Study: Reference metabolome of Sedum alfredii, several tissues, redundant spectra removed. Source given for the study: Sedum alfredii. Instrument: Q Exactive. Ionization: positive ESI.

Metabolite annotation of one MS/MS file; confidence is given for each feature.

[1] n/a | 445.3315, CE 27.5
191.1068 999 C12H15O2+
151.0755 895 C9H11O2+
205.1225 415 C13H17O2+
177.0911 380 C11H13O2+
95.0862 105 C7H11+
123.0809 97 C8H11O+
427.3220 81 C28H43O3+ (loss of H2O)
135.0807 75 C9H11O+
176.0831 65
81.0705 63 C6H9+
Best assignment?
Composition C28H45O4+; not identified further. Likely class: Prenol lipids. Estimated probability 1.00.

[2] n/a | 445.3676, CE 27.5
139.0755 999 C8H11O2+
69.0707 675 C5H9+
81.0706 553 C6H9+
95.0862 469 C7H11+
83.0862 466 C6H11+
55.0551 405 C4H7+
57.0708 399 C4H9+
445.3686 368 C29H49O3+ precursor
71.0864 279 C5H11+
107.0862 271 C8H11+
Identity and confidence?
Composition C29H49O3+; not identified further. Estimated probability 0.98.
Candidates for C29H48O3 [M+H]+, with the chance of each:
  Cc1c(C)c2c(c(C=O)c1O)CCC(C)(CCCC(C)CCCC(C)CCCC(C)C)O2 0.08
  CC(=CCC1=C(C)C(=O)C2(C)OC2(C)C1=O)CCCC(C)CCCC(C)CCCC(C)C 0.04
  none of these 0.88

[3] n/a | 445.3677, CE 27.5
165.0912 999 C10H13O2+
69.0707 156 C5H9+
445.3680 113 C29H49O3+ precursor
81.0706 88 C6H9+
95.0861 86 C7H11+
55.0551 85 C4H7+
83.0862 85 C6H11+
149.0962 81 C10H13O+
163.1120 79
137.0962 77 C9H13O+
Annotation?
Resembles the [M+H]+ spectrum of alpha-TOCHOPHERYL ACETATE (CC(=O)Oc1c(C)c(C)c2c(c1C)CCC(C)(CCCC(C)CCCC(C)CCCC(C)C)O2, m/z 473.3989); the precursor differs by -C2H4. That gives C29H48O3 ([M+H]+). The formula is firmer than the structure.

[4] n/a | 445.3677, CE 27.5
137.0598 999 C8H9O2+
57.0708 694 C4H9+
109.0653 571 C7H9O+
71.0864 493 C5H11+
69.0706 431 C5H9+
417.3714 414
151.0754 400 C9H11O2+
81.0706 380 C6H9+
385.3465 351 C27H45O+ (loss of C2H4O2)
55.0551 348 C4H7+
What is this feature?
Composition C29H49O3+; not identified further. Likely class: Prenol lipids. Estimated probability 0.96.
Candidates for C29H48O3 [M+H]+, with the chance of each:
  Cc1c(OC=O)cc2c(c1C)OC(C)(CCCC(C)CCCC(C)CCCC(C)C)CC2 0.08
  Cc1cc2c(c(C)c1OC=O)CCC(C)(CCCC(C)CCCC(C)CCCC(C)C)O2 0.05
  CC(=O)Oc1cc(C)c2c(c1)CCC(C)(CCCC(C)CCCC(C)CCCC(C)C)O2 0.04
  Cc1c(C)c2c(c(C=O)c1O)CCC(C)(CCCC(C)CCCC(C)CCCC(C)C)O2 0.04
  none of these 0.79

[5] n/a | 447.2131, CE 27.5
91.0549 999 C7H7+
255.0977 460 C11H15N2O5+ (loss of C12H16O2)
123.0556 459 C6H7N2O+
346.1286 336 C18H20NO6+ (loss of C5H11NO)
339.1553 298 C16H23N2O6+ (loss of C7H8O)
430.1863 169 C23H28NO7+ (loss of NH3)
214.0864 123 C13H12NO2+
205.0608 111 C10H9N2O3+
253.0823 109 C11H13N2O5+ (loss of C12H18O2)
344.1128 81 C18H18NO6+ (loss of C5H13NO)
Best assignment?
Composition C23H31N2O7+; not identified further. Estimated probability 0.90.

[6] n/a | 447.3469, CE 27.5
447.3471 999 C28H47O4+ precursor
195.0653 310 C10H11O4+
223.0965 167 C12H15O4+
209.0809 162 C11H13O4+
181.0496 139 C9H9O4+
237.1122 131 C13H17O4+
251.1277 96 C14H19O4+ (loss of C14H28)
99.0082 84 C4H3O3+
57.0708 64 C4H9+
265.1435 47 C15H21O4+ (loss of C13H26)
Which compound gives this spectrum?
Composition C28H47O4+; not identified further. Estimated probability 0.93.

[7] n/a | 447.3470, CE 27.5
215.1070 999 C14H15O2+
81.0706 996 C6H9+
57.0708 975 C4H9+
203.1068 948 C13H15O2+
173.0962 897 C12H13O+
69.0707 873 C5H9+
411.3253 831
95.0861 719 C7H11+
189.0910 599 C12H13O2+
55.0552 579 C4H7+
What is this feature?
Composition C28H47O4+; not identified further. Estimated probability 0.98.

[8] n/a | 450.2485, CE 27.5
147.0441 999 C9H7O2+
450.2487 649 C24H36NO7+ precursor
98.0969 335 C6H12N+
158.1541 248 C9H20NO+
119.0494 222 C8H7O+
140.1434 126 C9H18N+
91.0548 70 C7H7+
Best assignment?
Composition C24H36NO7+; not identified further. Estimated probability 0.96.

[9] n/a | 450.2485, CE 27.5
147.0441 999 C9H7O2+
98.0969 516 C6H12N+
450.2487 496 C24H36NO7+ precursor
119.0494 231 C8H7O+
158.1540 229 C9H20NO+
140.1434 184 C9H18N+
91.0548 75 C7H7+
70.0659 43 C4H8N+
Annotation?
Composition C24H36NO7+; not identified further. Estimated probability 0.96.

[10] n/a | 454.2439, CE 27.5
147.0441 999 C9H7O2+
84.0815 782 C5H10N+
436.2333 594 C23H34NO7+ (loss of H2O)
126.1280 380 C8H16N+
144.1384 287 C8H18NO+
454.2447 278 C23H36NO8+ precursor
70.0659 223 C4H8N+
86.0971 178 C5H12N+
85.0291 161 C4H5O2+
119.0495 134 C8H7O+
Which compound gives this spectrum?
Ion formula probably C23H36NO8+. Estimated probability 0.81.

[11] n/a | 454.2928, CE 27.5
313.2737 999
62.0609 230 C2H8NO+
57.0708 212 C4H9+
71.0863 140 C5H11+
282.2792 117 C18H36NO+ (loss of C3H9O6P)
85.1019 75 C6H13+
95.0861 73 C7H11+
393.2405 69 C19H38O6P+ (loss of C2H7NO)
155.0105 56 C3H8O5P+
436.2824 52 C21H43NO6P+ (loss of H2O)
What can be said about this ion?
[M+H]+ of LPE 16:0, C21H44NO7P (rule-based lipid annotation).

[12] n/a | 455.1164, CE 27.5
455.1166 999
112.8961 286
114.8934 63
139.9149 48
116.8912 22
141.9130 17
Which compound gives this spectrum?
Not annotated.
